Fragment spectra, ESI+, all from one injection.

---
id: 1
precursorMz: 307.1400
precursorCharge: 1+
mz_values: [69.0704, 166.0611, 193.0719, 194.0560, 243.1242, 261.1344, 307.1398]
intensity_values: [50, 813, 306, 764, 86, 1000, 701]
Likely formula C14H18N4O4 ([M+H]+, ion C14H19N4O4+). Class: Carboxylic acids and derivatives. Confidence 0.97. Eluted at 2.0 min.
Structure candidates for C14H18N4O4 [M+H]+, most likely first: CCC(C)C(NC(=O)c1cc(C)c2c(=O)[nH][nH]c2n1)C(=O)O (in silico) (14%); not listed (86%)
Peak formulas, by exact mass: 69.0704: C5H9+; 166.0611: C7H8N3O2+; 193.0719: C8H9N4O2+; 194.0560: C8H8N3O3+; 243.1242: C13H15N4O+; 261.1344: C13H17N4O2+; 307.1398: C14H19N4O4+ precursor

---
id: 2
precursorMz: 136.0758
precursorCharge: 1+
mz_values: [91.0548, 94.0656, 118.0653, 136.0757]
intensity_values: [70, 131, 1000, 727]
Ion formula C8H10NO+; adduct and structure open. Confidence 1.00. Eluted at 2.0 min.
Peak formulas, by exact mass: 91.0548: C7H7+; 94.0656: C6H8N+; 118.0653: C8H8N+; 136.0757: C8H10NO+ precursor

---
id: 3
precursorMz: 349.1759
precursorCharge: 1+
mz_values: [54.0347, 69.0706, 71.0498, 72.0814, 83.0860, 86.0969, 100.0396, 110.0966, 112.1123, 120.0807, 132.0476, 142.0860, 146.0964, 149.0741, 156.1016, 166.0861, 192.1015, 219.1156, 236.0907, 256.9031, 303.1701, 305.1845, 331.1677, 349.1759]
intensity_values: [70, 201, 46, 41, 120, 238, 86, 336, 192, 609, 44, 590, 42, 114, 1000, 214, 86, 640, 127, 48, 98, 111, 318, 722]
Likely formula C18H24N2O5 ([M+H]+, ion C18H25N2O5+). Class: Carboxylic acids and derivatives. Confidence 0.97. Eluted at 2.1 min.
Peak formulas, by exact mass: 54.0347: C3H4N+; 69.0706: C5H9+; 71.0498: C4H7O+; 72.0814: C4H10N+; 83.0860: C6H11+; 86.0969: C5H12N+; 100.0396: C4H6NO2+; 110.0966: C7H12N+; 112.1123: C7H14N+; 120.0807: C8H10N+; 142.0860: C7H12NO2+; 146.0964: C10H12N+; 156.1016: C8H14NO2+; 166.0861: C9H12NO2+; 192.1015: C11H14NO2+; 303.1701: C17H23N2O3+; 349.1759: C18H25N2O5+ precursor

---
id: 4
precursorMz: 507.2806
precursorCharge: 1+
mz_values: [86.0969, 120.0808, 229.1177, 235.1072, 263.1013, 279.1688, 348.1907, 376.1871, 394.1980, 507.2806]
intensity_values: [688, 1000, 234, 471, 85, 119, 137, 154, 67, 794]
Likely formula C25H38N4O7 ([M+H]+, ion C25H39N4O7+). Class: Polypeptides. Confidence 1.00. Eluted at 2.1 min.
Peak formulas, by exact mass: 86.0969: C5H12N+; 120.0808: C8H10N+; 235.1072: C12H15N2O3+; 376.1871: C19H26N3O5+; 394.1980: C19H28N3O6+; 507.2806: C25H39N4O7+ precursor

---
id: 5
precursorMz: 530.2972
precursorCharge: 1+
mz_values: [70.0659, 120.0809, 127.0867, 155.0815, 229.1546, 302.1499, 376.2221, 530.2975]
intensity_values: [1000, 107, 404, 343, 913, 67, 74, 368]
Likely formula C27H39N5O6 ([M+H]+, ion C27H40N5O6+). Class: Polypeptides. Confidence 0.99. Eluted at 2.0 min.
Structure candidates for C27H39N5O6 [M+H]+, most likely first: CCC(C)C(NC(=O)C1CCCN1C(=O)C(Cc1ccccc1)NC(=O)C1CCCN1C(=O)CN)C(=O)O (49%); CC(C)CC(NC(=O)C1CCCN1C(=O)C(Cc1ccccc1)NC(=O)C1CCCN1C(=O)CN)C(=O)O (21%); not listed (30%)
Peak formulas, by exact mass: 70.0659: C4H8N+; 120.0809: C8H10N+; 127.0867: C6H11N2O+; 155.0815: C7H11N2O2+; 229.1546: C11H21N2O3+; 302.1499: C16H20N3O3+; 530.2975: C27H40N5O6+ precursor

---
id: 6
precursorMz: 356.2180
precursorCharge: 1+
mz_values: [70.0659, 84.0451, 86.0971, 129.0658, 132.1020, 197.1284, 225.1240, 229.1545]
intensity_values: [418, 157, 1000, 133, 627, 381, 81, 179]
Ion formula C17H30N3O5+; adduct and structure open. Confidence 1.00. Eluted at 2.0 min.
Peak formulas, by exact mass: 70.0659: C4H8N+; 84.0451: C4H6NO+; 86.0971: C5H12N+; 129.0658: C5H9N2O2+; 132.1020: C6H14NO2+; 197.1284: C10H17N2O2+; 225.1240: C11H17N2O3+; 229.1545: C11H21N2O3+

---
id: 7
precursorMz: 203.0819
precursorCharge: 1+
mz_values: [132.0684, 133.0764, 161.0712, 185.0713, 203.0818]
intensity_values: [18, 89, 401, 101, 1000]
Likely formula C11H10N2O2 ([M+H]+, ion C11H11N2O2+). Confidence 0.94. Eluted at 2.0 min.
Structure candidates for C11H10N2O2 [M+H]+, most likely first: N-(4-oxo-1H-quinolin-3-yl)acetamide, CC(=O)Nc1c[nH]c2ccccc2c1=O (13%); not listed (87%)
Peak formulas, by exact mass: 133.0764: C8H9N2+; 161.0712: C9H9N2O+; 185.0713: C11H9N2O+; 203.0818: C11H11N2O2+ precursor

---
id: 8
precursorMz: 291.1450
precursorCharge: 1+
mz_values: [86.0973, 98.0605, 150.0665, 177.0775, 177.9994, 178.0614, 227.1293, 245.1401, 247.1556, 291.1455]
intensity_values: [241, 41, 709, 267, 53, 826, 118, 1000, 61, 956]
Likely formula C14H18N4O3 ([M+H]+, ion C14H19N4O3+). Class: Carboxylic acids and derivatives. Confidence 0.97. Eluted at 2.0 min.
Peak formulas, by exact mass: 86.0973: C5H12N+; 98.0605: C5H8NO+; 150.0665: C7H8N3O+; 177.0775: C8H9N4O+; 178.0614: C8H8N3O2+; 227.1293: C13H15N4+; 245.1401: C13H17N4O+; 247.1556: C13H19N4O+; 291.1455: C14H19N4O3+ precursor

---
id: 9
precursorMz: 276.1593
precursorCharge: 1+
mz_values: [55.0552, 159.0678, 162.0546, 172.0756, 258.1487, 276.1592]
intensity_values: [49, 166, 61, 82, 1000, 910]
Likely formula C16H21NO3 ([M+H]+, ion C16H22NO3+). Class: Quinolines and derivatives. Confidence 0.92. Eluted at 2.1 min.
Peak formulas, by exact mass: 55.0552: C4H7+; 159.0678: C10H9NO+•; 162.0546: C9H8NO2+; 172.0756: C11H10NO+; 258.1487: C16H20NO2+; 276.1592: C16H22NO3+ precursor

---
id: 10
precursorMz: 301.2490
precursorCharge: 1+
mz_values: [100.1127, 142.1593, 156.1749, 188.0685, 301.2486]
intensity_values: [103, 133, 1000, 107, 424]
Likely formula C16H32N2O3 ([M+H]+, ion C16H33N2O3+). Class: Carboxylic acids and derivatives. Confidence 0.98. Eluted at 1.9 min.
Structure candidates for C16H32N2O3 [M+H]+, most likely first: CCCCCCCCCNCC(=O)NC(C(=O)O)C(C)C (16%); not listed (84%)
Peak formulas, by exact mass: 100.1127: C6H14N+; 142.1593: C9H20N+; 156.1749: C10H22N+; 301.2486: C16H33N2O3+ precursor

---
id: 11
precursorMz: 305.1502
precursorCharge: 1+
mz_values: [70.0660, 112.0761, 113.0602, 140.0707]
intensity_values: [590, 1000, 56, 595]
Likely formula C16H20N2O4 ([M+H]+, ion C16H21N2O4+). Class: Carboxylic acids and derivatives. Confidence 0.98. Eluted at 1.9 min.
Structure candidates for C16H20N2O4 [M+H]+, most likely first: CC(=O)N1CCCC1C(=O)NC(Cc1ccccc1)C(=O)O (19%); CC(=O)NC(Cc1ccccc1)C(=O)N1CCCC1C(=O)O (5%); not listed (76%)
Peak formulas, by exact mass: 70.0660: C4H8N+; 112.0761: C6H10NO+; 113.0602: C6H9O2+; 140.0707: C7H10NO2+

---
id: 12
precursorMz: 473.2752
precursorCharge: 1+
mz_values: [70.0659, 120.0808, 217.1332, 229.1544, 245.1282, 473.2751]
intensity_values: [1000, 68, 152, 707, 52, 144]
Ion formula C25H37N4O5+; adduct and structure open. Class: Polypeptides. Confidence 0.94. Eluted at 1.9 min.
Peak formulas, by exact mass: 70.0659: C4H8N+; 120.0808: C8H10N+; 217.1332: C13H17N2O+; 229.1544: C11H21N2O3+; 245.1282: C14H17N2O2+; 473.2751: C25H37N4O5+ precursor

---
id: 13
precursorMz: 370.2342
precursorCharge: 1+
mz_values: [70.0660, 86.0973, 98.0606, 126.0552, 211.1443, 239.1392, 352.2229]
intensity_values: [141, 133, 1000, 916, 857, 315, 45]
Likely formula C18H31N3O5 ([M+H]+, ion C18H32N3O5+). Class: Carboxylic acids and derivatives. Confidence 0.76. Eluted at 2.1 min.
Structure candidates for C18H31N3O5 [M+H]+, most likely first: CCC(C)C(NC(=O)C1CCCN1C=O)C(=O)NC(CC(C)C)C(=O)O (in silico) (6%); CCC(C)C(NC(=O)C(NC(=O)C1CCCN1C=O)C(C)CC)C(=O)O (in silico) (6%); not listed (88%)
Peak formulas, by exact mass: 70.0660: C4H8N+; 86.0973: C5H12N+; 98.0606: C5H8NO+; 126.0552: C6H8NO2+; 211.1443: C11H19N2O2+; 239.1392: C12H19N2O3+; 352.2229: C18H30N3O4+

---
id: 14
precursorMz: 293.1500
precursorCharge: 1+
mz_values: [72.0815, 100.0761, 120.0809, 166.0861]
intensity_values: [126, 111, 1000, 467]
Likely formula C15H20N2O4 ([M+H]+, ion C15H21N2O4+). Class: Carboxylic acids and derivatives. Confidence 0.84. Eluted at 1.9 min.
Structure candidates for C15H20N2O4 [M+H]+, most likely first: CC(C)C(NC=O)C(=O)NC(Cc1ccccc1)C(=O)O (in silico) (13%); CC(C)C(NC=O)C(=O)OC(=O)C(N)Cc1ccccc1 (in silico) (3%); not listed (84%)
Peak formulas, by exact mass: 72.0815: C4H10N+; 100.0761: C5H10NO+; 120.0809: C8H10N+; 166.0861: C9H12NO2+

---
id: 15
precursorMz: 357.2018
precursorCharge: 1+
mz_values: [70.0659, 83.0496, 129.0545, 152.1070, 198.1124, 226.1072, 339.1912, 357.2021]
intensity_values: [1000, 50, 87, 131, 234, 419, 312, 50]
Likely formula C17H28N2O6 ([M+H]+, ion C17H29N2O6+). Class: Carboxylic acids and derivatives. Confidence 0.99. Eluted at 2.1 min.
Peak formulas, by exact mass: 70.0659: C4H8N+; 83.0496: C5H7O+; 129.0545: C6H9O3+; 152.1070: C9H14NO+; 198.1124: C10H16NO3+; 226.1072: C11H16NO4+; 339.1912: C17H27N2O5+; 357.2021: C17H29N2O6+ precursor

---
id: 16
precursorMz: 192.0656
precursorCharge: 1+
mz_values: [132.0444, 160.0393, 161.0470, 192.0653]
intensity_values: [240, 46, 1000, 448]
Likely formula C10H9NO3 ([M+H]+, ion C10H10NO3+). Confidence 0.92. Eluted at 2.0 min.
Structure candidates for C10H9NO3 [M+H]+, most likely first: 4-hydroxy-1-methoxyquinolin-2-one, COn1c(=O)cc(O)c2ccccc21 (in silico) (18%); 4-hydroxy-2-methoxyisoquinolin-1-one, COn1cc(O)c2ccccc2c1=O (3%); not listed (79%)
Peak formulas, by exact mass: 132.0444: C8H6NO+; 160.0393: C9H6NO2+; 161.0470: C9H7NO2+•; 192.0653: C10H10NO3+ precursor

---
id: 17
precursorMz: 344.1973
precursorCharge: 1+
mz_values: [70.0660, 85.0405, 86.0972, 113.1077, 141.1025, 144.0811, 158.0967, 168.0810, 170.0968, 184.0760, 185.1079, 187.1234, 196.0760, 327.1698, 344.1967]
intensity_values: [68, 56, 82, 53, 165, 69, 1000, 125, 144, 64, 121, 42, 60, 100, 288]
Likely formula C19H25N3O3 ([M+H]+, ion C19H26N3O3+). Class: Carboxylic acids and derivatives. Confidence 0.98. Eluted at 1.9 min.
Structure candidates for C19H25N3O3 [M+H]+, most likely first: CCC(C)C(NC(=O)C1Cc2c([nH]c3ccccc23)C(C)N1)C(=O)O (in silico) (11%); CC(C)CC(NC(=O)C1Cc2c([nH]c3ccccc23)C(C)N1)C(=O)O (in silico) (3%); not listed (86%)
Peak formulas, by exact mass: 70.0660: C4H8N+; 85.0405: C3H5N2O+; 86.0972: C5H12N+; 113.1077: C6H13N2+; 141.1025: C7H13N2O+; 144.0811: C10H10N+; 158.0967: C11H12N+; 168.0810: C12H10N+; 170.0968: C12H12N+; 184.0760: C12H10NO+; 185.1079: C12H13N2+; 187.1234: C12H15N2+; 196.0760: C13H10NO+; 344.1967: C19H26N3O3+ precursor

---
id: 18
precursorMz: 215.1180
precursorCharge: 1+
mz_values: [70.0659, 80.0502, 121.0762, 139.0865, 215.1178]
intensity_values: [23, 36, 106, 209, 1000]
Likely formula C13H14N2O ([M+H]+, ion C13H15N2O+). Confidence 0.98. Eluted at 2.0 min.
Structure candidates for C13H14N2O [M+H]+, most likely first: 4-[(5,6-dimethylpyrazin-2-yl)methyl]phenol, Cc1ncc(Cc2ccc(O)cc2)nc1C (16%); Cc1cnc(C)c(Cc2ccc(O)cc2)n1 (in silico) (4%); not listed (80%)
Peak formulas, by exact mass: 70.0659: C4H8N+; 80.0502: C5H6N+; 121.0762: C7H9N2+; 139.0865: C7H11N2O+; 215.1178: C13H15N2O+ precursor

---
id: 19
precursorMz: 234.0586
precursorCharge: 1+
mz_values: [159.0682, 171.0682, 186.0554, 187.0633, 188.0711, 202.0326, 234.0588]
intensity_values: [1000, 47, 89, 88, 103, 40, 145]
Best ion formula, uncertain: C12H12NO2S+. Confidence 0.73. Eluted at 1.9 min.
Peak formulas, by exact mass: 159.0682: C10H9NO+•; 186.0554: C11H8NO2+; 188.0711: C11H10NO2+; 202.0326: C11H8NOS+; 234.0588: C12H12NO2S+ precursor

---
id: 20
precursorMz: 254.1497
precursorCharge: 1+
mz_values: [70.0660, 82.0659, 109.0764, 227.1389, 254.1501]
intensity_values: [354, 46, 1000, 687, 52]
Likely formula C12H19N3O3 ([M+H]+, ion C12H20N3O3+). Class: Carboxylic acids and derivatives. Confidence 0.99. Eluted at 2.0 min.
Structure candidates for C12H19N3O3 [M+H]+, most likely first: CC(C)C(NC(=O)C1CCCN1CC#N)C(=O)O (in silico) (16%); not listed (84%)
Peak formulas, by exact mass: 70.0660: C4H8N+; 82.0659: C5H8N+; 109.0764: C6H9N2+; 227.1389: C11H19N2O3+; 254.1501: C12H20N3O3+ precursor

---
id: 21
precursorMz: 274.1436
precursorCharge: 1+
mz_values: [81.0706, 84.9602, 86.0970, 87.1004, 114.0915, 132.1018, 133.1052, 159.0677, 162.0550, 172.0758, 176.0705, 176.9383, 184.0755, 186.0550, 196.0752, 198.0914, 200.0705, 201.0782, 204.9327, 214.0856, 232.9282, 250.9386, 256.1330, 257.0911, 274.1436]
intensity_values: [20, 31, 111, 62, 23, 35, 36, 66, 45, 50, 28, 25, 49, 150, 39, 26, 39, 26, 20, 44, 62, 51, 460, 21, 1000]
Likely formula C16H19NO3 ([M+H]+, ion C16H20NO3+). Class: Quinolines and derivatives. Confidence 0.93. Eluted at 2.0 min.
Peak formulas, by exact mass: 81.0706: C6H9+; 86.0970: C5H12N+; 114.0915: C6H12NO+; 132.1018: C6H14NO2+; 159.0677: C10H9NO+•; 162.0550: C9H8NO2+; 172.0758: C11H10NO+; 176.0705: C10H10NO2+; 184.0755: C12H10NO+; 186.0550: C11H8NO2+; 196.0752: C13H10NO+; 198.0914: C13H12NO+; 200.0705: C12H10NO2+; 256.1330: C16H18NO2+; 274.1436: C16H20NO3+ precursor

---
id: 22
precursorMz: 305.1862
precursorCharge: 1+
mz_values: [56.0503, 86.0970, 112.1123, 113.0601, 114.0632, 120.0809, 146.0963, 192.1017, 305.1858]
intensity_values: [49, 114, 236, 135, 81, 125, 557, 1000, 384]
Likely formula C17H24N2O3 ([M+H]+, ion C17H25N2O3+). Class: Carboxylic acids and derivatives. Confidence 0.76. Eluted at 2.0 min.
Peak formulas, by exact mass: 56.0503: C3H6N+; 86.0970: C5H12N+; 112.1123: C7H14N+; 113.0601: C6H9O2+; 120.0809: C8H10N+; 146.0963: C10H12N+; 192.1017: C11H14NO2+; 305.1858: C17H25N2O3+ precursor

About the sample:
Sample origin: Pseudomonas aeruginosa
Mass spectrometer: Q Exactive Focus
Preparation in this study: UHPLC-HRMS on a Q Exactive Focus in positive ionisation mode.
Study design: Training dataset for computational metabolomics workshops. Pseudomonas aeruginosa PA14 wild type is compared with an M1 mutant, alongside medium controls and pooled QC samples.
Method: UHPLC-HRMS Q Exactive Focus positive mode
Strain: PA14
Genotype: M1 mutant
Project: PA M1 PA14 dataset workshop material
MassIVE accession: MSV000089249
